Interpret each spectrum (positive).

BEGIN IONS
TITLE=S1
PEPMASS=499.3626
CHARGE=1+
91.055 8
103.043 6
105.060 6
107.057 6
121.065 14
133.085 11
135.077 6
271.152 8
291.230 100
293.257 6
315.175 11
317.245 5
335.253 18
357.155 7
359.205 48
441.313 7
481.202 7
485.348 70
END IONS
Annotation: Composition C28H51O7+; not identified further. Another ion of the same compound would help confirm this. (p = 0.97). Elutes at 1605 s.
Annotated peaks: 91.055: C7H7+ | 121.065: C8H9O+ | 271.152: C14H23O5+ | 291.230: C19H31O2+ | 315.175: C16H27O6+ | 335.253: C21H35O3+ | 359.205: C18H31O7+ | 485.348: C27H49O7+ (CH2 lost)

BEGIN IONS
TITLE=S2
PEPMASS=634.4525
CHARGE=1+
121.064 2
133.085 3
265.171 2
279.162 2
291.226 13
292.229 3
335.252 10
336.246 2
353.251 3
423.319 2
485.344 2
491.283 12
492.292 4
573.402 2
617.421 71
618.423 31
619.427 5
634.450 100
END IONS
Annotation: Composition C33H64NO10+; not identified further. (p = 0.91). Elutes at 1503 s.
Annotated peaks: 133.085: C6H13O3+ | 353.251: C17H37O7+ | 491.283: C24H43O10+ | 617.421: C33H61O10+ (NH3 lost) | 634.450: C33H64NO10+ (precursor)

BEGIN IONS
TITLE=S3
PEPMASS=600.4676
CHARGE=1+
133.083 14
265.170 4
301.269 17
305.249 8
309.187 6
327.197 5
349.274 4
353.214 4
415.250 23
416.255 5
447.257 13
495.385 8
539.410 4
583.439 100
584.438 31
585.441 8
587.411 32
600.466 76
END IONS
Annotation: Composition C30H66NO10+; not identified further. (p = 0.96). Elutes at 1619 s.
Annotated peaks: 301.269: C18H37O3+ | 305.249: C20H33O2+ | 309.187: C14H29O7+ | 415.250: C18H39O10+ | 495.385: C26H55O8+ | 583.439: C30H63O10+ (NH3 lost) | 584.438: C29H62NO10+ (CH4 lost) | 600.466: C30H66NO10+ (precursor)

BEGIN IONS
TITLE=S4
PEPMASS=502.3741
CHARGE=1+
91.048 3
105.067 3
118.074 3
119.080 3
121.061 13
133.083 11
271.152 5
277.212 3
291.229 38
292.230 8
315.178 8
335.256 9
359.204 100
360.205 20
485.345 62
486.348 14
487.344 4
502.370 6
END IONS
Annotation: Likely formula C27H48O7 ([M+NH4]+, ion C27H52NO7+). (p = 0.95). Elutes at 1534 s.
Chance of each structure for C27H48O7 [M+NH4]+: CCCCCCC(C)(C)c1ccc(OCCOCCOCCOCCOCCOCCO)cc1 0.16 | CCCCCCCCCc1ccc(OCCOCCOCCOCCOCCOCCO)cc1 0.04 | none of these 0.80
Annotated peaks: 271.152: C14H23O5+ | 315.178: C16H27O6+ | 359.204: C18H31O7+ | 485.345: C27H49O7+ (NH3 lost) | 502.370: C27H52NO7+ (precursor)

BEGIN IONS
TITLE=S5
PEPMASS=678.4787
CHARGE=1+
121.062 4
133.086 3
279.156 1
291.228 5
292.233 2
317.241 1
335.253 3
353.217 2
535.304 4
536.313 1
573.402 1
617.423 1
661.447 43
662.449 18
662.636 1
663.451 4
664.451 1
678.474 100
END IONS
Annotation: Composition C35H68NO11+; not identified further. (p = 0.96). Elutes at 1500 s.
Annotated peaks: 133.086: C6H13O3+ | 291.228: C19H31O2+ | 335.253: C21H35O3+ | 535.304: C26H47O11+ | 661.447: C35H65O11+ (NH3 lost) | 678.474: C35H68NO11+ (precursor)

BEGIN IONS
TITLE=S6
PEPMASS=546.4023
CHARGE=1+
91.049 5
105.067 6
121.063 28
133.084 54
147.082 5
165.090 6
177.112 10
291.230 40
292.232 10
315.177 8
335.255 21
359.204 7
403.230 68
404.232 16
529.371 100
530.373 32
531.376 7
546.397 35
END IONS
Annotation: Likely formula C29H52O8 ([M+NH4]+, ion C29H56NO8+). (p = 0.93). Elutes at 1547 s.
Chance of each structure for C29H52O8 [M+NH4]+: CCCCCCC(C)(C)c1ccc(OCCOCCOCCOCCOCCOCCOCCO)cc1 0.31 | CCCCCCCCCc1ccc(OCCOCCOCCOCCOCCOCCOCCO)cc1 0.15 | CCC(C)CCC(CC)c1ccc(OCCOCCOCCOCCOCCOCCOCCO)cc1 0.05 | CC(C)CCCCCCc1ccc(OCCOCCOCCOCCOCCOCCOCCO)cc1 0.04 | none of these 0.45
Annotated peaks: 121.063: C8H9O+ | 165.090: C10H13O2+ | 291.230: C19H31O2+ | 315.177: C16H27O6+ | 359.204: C18H31O7+ | 403.230: C20H35O8+ | 529.371: C29H53O8+ (NH3 lost) | 546.397: C29H56NO8+ (precursor)

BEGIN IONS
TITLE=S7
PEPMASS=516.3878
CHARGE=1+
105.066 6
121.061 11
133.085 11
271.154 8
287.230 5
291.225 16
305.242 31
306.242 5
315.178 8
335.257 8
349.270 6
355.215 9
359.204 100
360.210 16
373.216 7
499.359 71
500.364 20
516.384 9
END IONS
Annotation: Likely formula C28H50O7 ([M+NH4]+, ion C28H54NO7+). (p = 0.97). Elutes at 1604 s.
Chance of each structure for C28H50O7 [M+NH4]+: CCCCCCCCCCc1ccc(OCCOCCOCCOCCOCCOCCO)cc1 0.19 | none of these 0.81
Annotated peaks: 271.154: C14H23O5+ | 315.178: C16H27O6+ | 359.204: C18H31O7+ | 373.216: C19H33O7+ | 499.359: C28H51O7+ (NH3 lost) | 516.384: C28H54NO7+ (precursor)

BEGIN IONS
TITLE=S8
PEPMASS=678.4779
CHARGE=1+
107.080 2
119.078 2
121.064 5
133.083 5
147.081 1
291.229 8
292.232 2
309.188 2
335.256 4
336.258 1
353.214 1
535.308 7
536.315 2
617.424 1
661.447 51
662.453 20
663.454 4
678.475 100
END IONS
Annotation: Likely formula C35H64O11 ([M+NH4]+, ion C35H68NO11+). (p = 0.93). Elutes at 1516 s.
Chance of each structure for C35H64O11 [M+NH4]+: CCCCCCCCCc1ccc(OCCOCCOCCOCCOCCOCCOCCOCCOCCOCCO)cc1 0.49 | CC(C)CCCCCCc1ccc(OCCOCCOCCOCCOCCOCCOCCOCCOCCOCCO)cc1 0.04 | CCCCCCCCCc1ccccc1OCCOCCOCCOCCOCCOCCOCCOCCOCCOCCO 0.04 | CC(C)C(C)CC(C)(C)c1ccc(OCCOCCOCCOCCOCCOCCOCCOCCOCCOCCO)cc1 0.04 | CCCCCCC(C)(C)c1ccc(OCCOCCOCCOCCOCCOCCOCCOCCOCCOCCO)cc1 0.04 | none of these 0.35
Annotated peaks: 121.064: C8H9O+ | 133.083: C6H13O3+ | 291.229: C19H31O2+ | 309.188: C14H29O7+ | 335.256: C21H35O3+ | 535.308: C26H47O11+ | 661.447: C35H65O11+ (NH3 lost) | 678.475: C35H68NO11+ (precursor)

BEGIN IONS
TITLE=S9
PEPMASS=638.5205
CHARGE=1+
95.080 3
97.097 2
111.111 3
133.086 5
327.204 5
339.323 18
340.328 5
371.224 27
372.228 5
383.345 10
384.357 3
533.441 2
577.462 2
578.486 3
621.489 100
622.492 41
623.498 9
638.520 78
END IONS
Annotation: Composition C34H72NO9+; not identified further. (p = 0.94). Elutes at 1988 s.
Annotated peaks: 339.323: C22H43O2+ | 371.224: C16H35O9+ | 621.489: C34H69O9+ (NH3 lost) | 638.520: C34H72NO9+ (precursor)

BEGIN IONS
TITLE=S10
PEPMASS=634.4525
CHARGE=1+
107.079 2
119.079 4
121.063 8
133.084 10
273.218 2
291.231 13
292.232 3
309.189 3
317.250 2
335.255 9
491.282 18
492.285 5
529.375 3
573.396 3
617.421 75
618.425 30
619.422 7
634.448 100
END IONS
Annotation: Composition C33H64NO10+; not identified further. (p = 0.91). Elutes at 1522 s.
Annotated peaks: 121.063: C8H9O+ | 133.084: C6H13O3+ | 291.231: C19H31O2+ | 335.255: C21H35O3+ | 491.282: C24H43O10+ | 573.396: C31H57O9+ (C2H7NO lost) | 617.421: C33H61O10+ (NH3 lost) | 634.448: C33H64NO10+ (precursor)

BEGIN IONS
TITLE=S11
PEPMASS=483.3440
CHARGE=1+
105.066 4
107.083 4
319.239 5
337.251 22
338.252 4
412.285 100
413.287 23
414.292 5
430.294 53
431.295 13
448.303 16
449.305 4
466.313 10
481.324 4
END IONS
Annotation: [M+NH4]+ of C26H43NO6: glycocholic acid, CC(CCC(=O)NCC(=O)O)C1CCC2C3C(O)CC4CC(O)CCC4(C)C3CC(O)C12C, or an isomer much like it. Likely class: Steroids and steroid derivatives. (p = 1.00). Elutes at 859 s.
Chance of each structure for C26H43NO6 [M+NH4]+: glycocholic acid, CC(CCC(=O)NCC(=O)O)C1CCC2C3C(O)CC4CC(O)CCC4(C)C3CC(O)C12C 0.36 | CC(CCC(=O)NCC(=O)O)C1CCC2C3(O)CCC4CC(O)CCC4(C)C3CC(O)C12C 0.15 | glycohyocholic acid, CC(CCC(=O)NCC(=O)O)C1CCC2C3C(O)C(O)C4CC(O)CCC4(C)C3CCC12C 0.13 | CC(CCC(=O)NCC(=O)O)C1CCC2C3CC(O)C4CC(O)CCC4(C)C3CC(O)C12C 0.12 | none of these 0.24
Annotated peaks: 105.066: C3H9N2O2+ | 412.285: C26H38NO3+ (H9NO3 lost) | 430.294: C26H40NO4+ (2 H2O + NH3 lost) | 448.303: C26H42NO5+ (H2O + NH3 lost) | 466.313: C26H44NO6+ (NH3 lost)

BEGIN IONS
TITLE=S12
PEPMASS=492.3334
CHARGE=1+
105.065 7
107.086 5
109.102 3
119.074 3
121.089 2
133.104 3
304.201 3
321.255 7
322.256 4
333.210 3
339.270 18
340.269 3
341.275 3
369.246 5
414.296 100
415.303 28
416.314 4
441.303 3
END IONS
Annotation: Likely formula C28H45NO6 ([M+H]+, ion C28H46NO6+). (p = 0.94). Elutes at 1249 s.
Chance of each structure for C28H45NO6 [M+H]+: CC(=O)OC1CCC2(C)C(CCC3C2CC(O)C2(C)C(C(C)CCC(=O)NCC(=O)O)CCC32)C1 (in silico) 0.09 | CC(=O)OC1CCC2(C)C(C1)CC(O)C1C2CCC2(C)C(C(C)CCC(=O)NCC(=O)O)CCC12 (in silico) 0.03 | none of these 0.88
Annotated peaks: 107.086: C8H11+ | 339.270: C24H35O+ | 414.296: C26H40NO3+ (C2H6O3 lost) | 415.303: C23H43O6+ (C5H3N lost) | 416.314: C26H42NO3+ (C2H4O3 lost)

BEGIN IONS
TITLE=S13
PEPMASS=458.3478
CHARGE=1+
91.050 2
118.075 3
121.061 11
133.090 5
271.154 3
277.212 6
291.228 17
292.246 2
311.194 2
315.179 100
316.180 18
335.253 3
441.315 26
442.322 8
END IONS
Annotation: Likely formula C25H44O6 ([M+NH4]+, ion C25H48NO6+). (p = 0.92). Elutes at 1539 s.
Chance of each structure for C25H44O6 [M+NH4]+: CCCCCCC(C)(C)c1ccc(OCCOCCOCCOCCOCCO)cc1 0.26 | CCCCCCCCCc1ccc(OCCOCCOCCOCCOCCO)cc1 0.11 | CCCCCC(C)(CC)c1ccc(OCCOCCOCCOCCOCCO)cc1 0.04 | none of these 0.59
Annotated peaks: 315.179: C16H27O6+ | 441.315: C25H45O6+ (NH3 lost)

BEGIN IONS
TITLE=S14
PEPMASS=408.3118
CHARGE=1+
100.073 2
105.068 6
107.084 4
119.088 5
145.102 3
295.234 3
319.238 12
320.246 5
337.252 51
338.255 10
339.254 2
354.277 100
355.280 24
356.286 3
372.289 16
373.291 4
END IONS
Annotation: Likely formula C24H41NO4 ([M+H]+, ion C24H42NO4+). Likely class: Steroids and steroid derivatives. (p = 0.99). Elutes at 864 s.
Chance of each structure for C24H41NO4 [M+H]+: CC(CCC(N)=O)C1CCC2C3C(O)CC4CC(O)CCC4(C)C3CC(O)C12C 0.20 | CC(CCC(N)=O)C1CCC2C3C(O)C(O)C4CC(O)CCC4(C)C3CCC12C (in silico) 0.03 | none of these 0.77
Annotated peaks: 105.068: C8H9+ | 107.084: C8H11+ | 319.238: C24H31+ (H11NO4 lost) | 337.252: C24H33O+ (H9NO3 lost) | 354.277: C24H36NO+ (3 H2O lost) | 372.289: C24H38NO2+ (2 H2O lost)

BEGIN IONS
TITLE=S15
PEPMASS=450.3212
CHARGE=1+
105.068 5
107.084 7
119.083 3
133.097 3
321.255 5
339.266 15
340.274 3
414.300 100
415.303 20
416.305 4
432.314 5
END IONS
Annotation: Composition C26H44NO5+; not identified further. (p = 1.00). Elutes at 1010 s.
Annotated peaks: 105.068: C8H9+ | 107.084: C8H11+ | 321.255: C24H33+ | 339.266: C24H35O+ | 414.300: C26H40NO3+ (2 H2O lost)

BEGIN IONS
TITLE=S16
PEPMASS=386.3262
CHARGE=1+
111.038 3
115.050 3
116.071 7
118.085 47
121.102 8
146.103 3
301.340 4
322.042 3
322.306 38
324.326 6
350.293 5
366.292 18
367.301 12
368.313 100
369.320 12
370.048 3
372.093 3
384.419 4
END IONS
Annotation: Composition C22H44NO4+; not identified further. (p = 0.97). Elutes at 1337 s.
Annotated peaks: 116.071: C5H10NO2+ | 118.085: C5H12NO2+ | 121.102: C9H13+ | 322.306: C21H40NO+ (CH2O2 + H2O lost) | 324.326: C21H42NO+ (CH2O3 lost) | 368.313: C22H42NO3+ (H2O lost)

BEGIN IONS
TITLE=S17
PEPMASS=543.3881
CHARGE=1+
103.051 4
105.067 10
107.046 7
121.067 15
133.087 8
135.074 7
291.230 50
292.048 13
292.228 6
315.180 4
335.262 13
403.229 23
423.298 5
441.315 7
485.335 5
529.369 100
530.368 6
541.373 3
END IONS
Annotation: Composition C30H55O8+; not identified further. Another ion of the same compound would help confirm this. (p = 0.92). Elutes at 1612 s.
Annotated peaks: 291.230: C19H31O2+ | 403.229: C20H35O8+ | 423.298: C21H43O8+ | 441.315: C25H45O6+ | 529.369: C29H53O8+ (CH2 lost)

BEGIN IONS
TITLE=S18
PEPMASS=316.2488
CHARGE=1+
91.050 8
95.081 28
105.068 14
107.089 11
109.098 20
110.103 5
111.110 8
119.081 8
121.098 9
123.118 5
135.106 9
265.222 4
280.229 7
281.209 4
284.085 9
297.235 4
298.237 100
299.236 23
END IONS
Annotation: Composition C17H34NO4+; not identified further. (p = 0.97). Elutes at 970 s.
Annotated peaks: 105.068: C8H9+ | 281.209: C17H29O3+ (H2O + NH3 lost) | 298.237: C17H32NO3+ (H2O lost)

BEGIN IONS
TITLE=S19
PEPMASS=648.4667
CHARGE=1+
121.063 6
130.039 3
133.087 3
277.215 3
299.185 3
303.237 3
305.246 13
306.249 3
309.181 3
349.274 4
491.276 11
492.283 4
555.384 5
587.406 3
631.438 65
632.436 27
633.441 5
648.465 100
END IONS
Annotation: Composition C34H66NO10+; not identified further. (p = 0.93). Elutes at 1583 s.
Annotated peaks: 121.063: C8H9O+ | 277.215: C18H29O2+ | 299.185: C16H27O5+ | 305.246: C20H33O2+ | 309.181: C21H25O2+ | 349.274: C22H37O3+ | 492.283: C23H42NO10+ | 555.384: C31H55O8+ (C3H11NO2 lost) | 587.406: C32H59O9+ (C2H7NO lost) | 631.438: C34H63O10+ (NH3 lost) | 632.436: C33H62NO10+ (CH4 lost) | 648.465: C34H66NO10+ (precursor)

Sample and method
Organism: Bacteria (unidentified marine isolate)
Acquired on: micrOTOF-Q II
Preparation in this study: Cultures in A1 liquid medium extracted with ethyl acetate; reverse phase C18 LC-MS on micrOTOF-Q II, electrospray positive mode.
This injection: extract: ethyl acetate; method: C18 reverse phase, ESI positive, micrOTOF-Q II; material: bacterial culture extract; insecticidal activity class: C; medium: A1 liquid medium
Study: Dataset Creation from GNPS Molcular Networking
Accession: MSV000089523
